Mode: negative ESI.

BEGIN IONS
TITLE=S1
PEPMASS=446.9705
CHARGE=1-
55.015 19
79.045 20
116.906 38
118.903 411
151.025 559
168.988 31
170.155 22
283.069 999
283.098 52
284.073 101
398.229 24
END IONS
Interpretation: No confident match or formula. Eluted at 5.3 min. CE 30.

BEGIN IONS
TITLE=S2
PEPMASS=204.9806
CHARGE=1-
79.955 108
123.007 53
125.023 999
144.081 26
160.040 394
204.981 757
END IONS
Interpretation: Composition C6H5O6S-; not identified further. (p = 1.00). Eluted at 5.7 min. CE 30.

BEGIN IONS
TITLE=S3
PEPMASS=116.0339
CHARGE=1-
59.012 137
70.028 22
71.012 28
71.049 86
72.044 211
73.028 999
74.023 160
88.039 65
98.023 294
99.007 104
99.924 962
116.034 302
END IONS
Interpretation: C4H6NO3-; most likely C4H7NO3 as [M-H]-. No structure assigned. (p = 0.96). Eluted at 3.4 min. CE 30.
Ranked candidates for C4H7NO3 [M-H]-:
- 0.30 Succinamic acid, NC(=O)CCC(=O)O
- 0.05 3-amino-2-methyl-3-oxopropanoic acid, CC(C(N)=O)C(=O)O
- 0.65 none of these

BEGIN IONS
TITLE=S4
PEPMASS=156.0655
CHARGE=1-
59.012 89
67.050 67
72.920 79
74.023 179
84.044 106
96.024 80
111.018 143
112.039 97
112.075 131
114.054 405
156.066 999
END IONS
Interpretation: C7H10NO3-; most likely C7H11NO3 as [M-H]-. No structure assigned. (p = 0.97). Eluted at 4.1 min. CE 30.
Ranked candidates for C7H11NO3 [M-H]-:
- 0.47 N-acetylproline, CC(=O)N1CCCC1C(=O)O
- 0.06 1-acetyl-3-methylazetidine-2-carboxylic acid, CC(=O)N1CC(C)C1C(=O)O
- 0.47 none of these

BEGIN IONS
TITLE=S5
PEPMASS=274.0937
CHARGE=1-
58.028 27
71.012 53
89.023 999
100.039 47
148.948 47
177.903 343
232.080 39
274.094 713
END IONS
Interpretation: C11H16NO7-; most likely C11H17NO7 as [M-H]-. No structure assigned. (p = 0.96). Eluted at 5.3 min. CE 30.
Ranked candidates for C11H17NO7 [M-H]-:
- 0.36 CC(O)=NC1C2OCC(O2)C(O)C1OC(C)C(=O)O
- 0.06 CC(=O)NC1C2COC(O2)C(O)C1OC(C)C(=O)O
- 0.58 none of these

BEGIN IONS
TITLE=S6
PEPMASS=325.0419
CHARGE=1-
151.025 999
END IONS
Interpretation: Composition C10H6N8NaO4-; not identified further. This ion alone may not settle the call. (p = 0.91). Eluted at 3.1 min. CE 30.

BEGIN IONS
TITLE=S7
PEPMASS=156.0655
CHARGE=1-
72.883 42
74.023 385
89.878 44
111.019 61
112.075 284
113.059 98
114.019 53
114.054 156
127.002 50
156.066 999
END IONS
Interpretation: Tentative composition C7H10NO3-. (p = 0.67). Eluted at 4.5 min. CE 30.
Ranked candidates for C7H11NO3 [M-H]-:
- 0.13 CC(C)=CC(=O)NCC(=O)O
- 0.08 Tiglylglycine, CC=C(C)C(=O)NCC(=O)O
- 0.79 none of these

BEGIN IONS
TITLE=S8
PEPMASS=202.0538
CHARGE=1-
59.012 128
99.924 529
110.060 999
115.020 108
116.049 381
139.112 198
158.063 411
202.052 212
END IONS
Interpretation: Composition C8H12NO3S-; not identified further. This ion alone may not settle the call. (p = 0.91). Eluted at 5.5 min. CE 30.

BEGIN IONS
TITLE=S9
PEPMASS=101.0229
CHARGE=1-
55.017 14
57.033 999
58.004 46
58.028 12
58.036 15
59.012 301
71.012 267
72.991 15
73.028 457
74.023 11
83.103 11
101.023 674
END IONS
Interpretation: Level 4: C4H5O3-. Eluted at 5.3 min. CE 30.

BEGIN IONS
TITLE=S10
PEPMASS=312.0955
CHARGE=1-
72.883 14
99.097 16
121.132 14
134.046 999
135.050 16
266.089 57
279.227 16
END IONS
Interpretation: Composition C11H14N5O6-; not identified further. (p = 1.00). Eluted at 5.7 min. CE 30.

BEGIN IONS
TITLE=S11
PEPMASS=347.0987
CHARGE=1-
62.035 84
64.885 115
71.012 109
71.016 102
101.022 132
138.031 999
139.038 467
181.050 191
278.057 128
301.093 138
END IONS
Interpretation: Composition C14H19O10-; not identified further. (p = 1.00). Eluted at 5.4 min. CE 30.

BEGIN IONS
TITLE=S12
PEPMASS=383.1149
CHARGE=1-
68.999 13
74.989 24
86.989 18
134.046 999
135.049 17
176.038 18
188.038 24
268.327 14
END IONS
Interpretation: [M-H]- of S-adenosylhomocysteine (C14H20N6O5S); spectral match. Nc1ncnc2c1ncn2C1OC(CSCCC(N)C(=O)O)C(O)C1O Isomers are not excluded. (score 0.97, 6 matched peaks). Eluted at 5.2 min. CE 30.

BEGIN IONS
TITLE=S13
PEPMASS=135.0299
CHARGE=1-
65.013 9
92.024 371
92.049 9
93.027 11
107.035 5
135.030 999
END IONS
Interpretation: Composition C5H3N4O-; not identified further. (p = 1.00). Eluted at 4.8 min. CE 30.

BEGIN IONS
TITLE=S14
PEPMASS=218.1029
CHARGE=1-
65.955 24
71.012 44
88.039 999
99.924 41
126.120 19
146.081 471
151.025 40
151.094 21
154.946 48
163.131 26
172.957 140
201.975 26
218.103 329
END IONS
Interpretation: Composition C9H16NO5-; not identified further. (p = 1.00). Eluted at 3.0 min. CE 30.

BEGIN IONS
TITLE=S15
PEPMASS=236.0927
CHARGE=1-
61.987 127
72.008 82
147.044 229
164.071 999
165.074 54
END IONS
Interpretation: Composition C12H14NO4-; not identified further. (p = 1.00). Eluted at 5.7 min. CE 30.

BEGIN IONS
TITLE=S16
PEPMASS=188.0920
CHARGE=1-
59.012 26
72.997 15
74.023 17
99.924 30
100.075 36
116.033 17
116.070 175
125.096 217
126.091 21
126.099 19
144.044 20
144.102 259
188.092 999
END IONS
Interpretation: C8H14NO4-; most likely C8H15NO4 as [M-H]-. No structure assigned. (p = 0.95). Eluted at 5.4 min. CE 30.

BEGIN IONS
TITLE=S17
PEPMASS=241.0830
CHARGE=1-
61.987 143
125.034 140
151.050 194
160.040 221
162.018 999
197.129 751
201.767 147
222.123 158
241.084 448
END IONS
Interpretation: Composition C10H13N2O5-; not identified further. This ion alone may not settle the call. (p = 0.91). Eluted at 5.7 min. CE 30.

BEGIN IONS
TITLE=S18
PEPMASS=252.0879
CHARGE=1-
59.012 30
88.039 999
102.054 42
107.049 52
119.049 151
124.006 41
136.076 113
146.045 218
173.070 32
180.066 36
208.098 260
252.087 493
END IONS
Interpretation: Putatively N-Lactoyl-tyrosine (N-Lac-Tyr) (C12H15NO5, [M-H]-): CC(O)C(O)=NC(Cc1ccc(O)cc1)C(=O)O Stereochemistry is not determined. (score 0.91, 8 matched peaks). Eluted at 5.4 min. CE 30.

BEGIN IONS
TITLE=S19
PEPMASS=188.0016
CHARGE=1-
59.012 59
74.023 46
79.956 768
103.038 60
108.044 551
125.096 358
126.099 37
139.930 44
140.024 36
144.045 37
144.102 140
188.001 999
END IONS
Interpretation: C6H6NO4S-; most likely C6H7NO4S as [M-H]-. No structure assigned. (p = 0.99). Eluted at 5.1 min. CE 30.
Ranked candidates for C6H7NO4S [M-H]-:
- 0.04 2-Aminophenyl sulfate, Nc1ccccc1OS(=O)(=O)O
- 0.04 2-aminophenol-4-sulfonic acid, Nc1cc(S(=O)(=O)O)ccc1O
- 0.03 4-aminophenyl hydrogen sulfate, Nc1ccc(OS(=O)(=O)O)cc1
- 0.89 none of these

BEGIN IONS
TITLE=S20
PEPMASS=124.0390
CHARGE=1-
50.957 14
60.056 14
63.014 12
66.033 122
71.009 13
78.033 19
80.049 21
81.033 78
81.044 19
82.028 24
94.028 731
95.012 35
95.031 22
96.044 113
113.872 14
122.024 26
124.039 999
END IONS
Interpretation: C6H6NO2-; most likely C6H7NO2 as [M-H]-. No structure assigned. Likely class: Organooxygen compounds. (p = 0.97). Eluted at 5.2 min. CE 30.
Ranked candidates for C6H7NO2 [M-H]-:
- 0.12 5-(hydroxymethyl)-1H-pyrrole-2-carbaldehyde, O=Cc1ccc(CO)[nH]1
- 0.12 4-(hydroxymethyl)-1H-pyrrole-2-carbaldehyde, O=Cc1cc(CO)c[nH]1
- 0.09 3-(hydroxymethyl)-1H-pyrrole-2-carbaldehyde, O=Cc1[nH]ccc1CO
- 0.67 none of these

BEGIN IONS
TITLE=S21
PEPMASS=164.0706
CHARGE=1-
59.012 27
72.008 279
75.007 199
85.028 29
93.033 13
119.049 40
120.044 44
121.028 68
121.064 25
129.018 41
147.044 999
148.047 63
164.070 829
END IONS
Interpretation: Neutral formula C9H11NO2 ([M-H]-); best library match Phenylalanine, SMILES NC(Cc1ccccc1)C(=O)O. No standard was run, so an isomer is possible. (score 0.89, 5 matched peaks) Possibly an in-source product of S15. Eluted at 5.7 min. CE 30.

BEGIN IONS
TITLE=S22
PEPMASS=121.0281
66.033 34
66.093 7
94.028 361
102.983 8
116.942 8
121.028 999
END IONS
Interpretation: No annotation. Eluted at 4.2 min. CE 30.

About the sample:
Species: Mus musculus
Instrument: Thermo Q Exactive Orbitrap
Study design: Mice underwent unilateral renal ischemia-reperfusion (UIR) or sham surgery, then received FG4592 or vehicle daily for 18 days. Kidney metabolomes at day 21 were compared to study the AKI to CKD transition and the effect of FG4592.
Sample: treatment: unilateral ischemia-reperfusion (UIR); strain: C57BL/6; time: day 21 after surgery; method: negative mode; material: kidney
Data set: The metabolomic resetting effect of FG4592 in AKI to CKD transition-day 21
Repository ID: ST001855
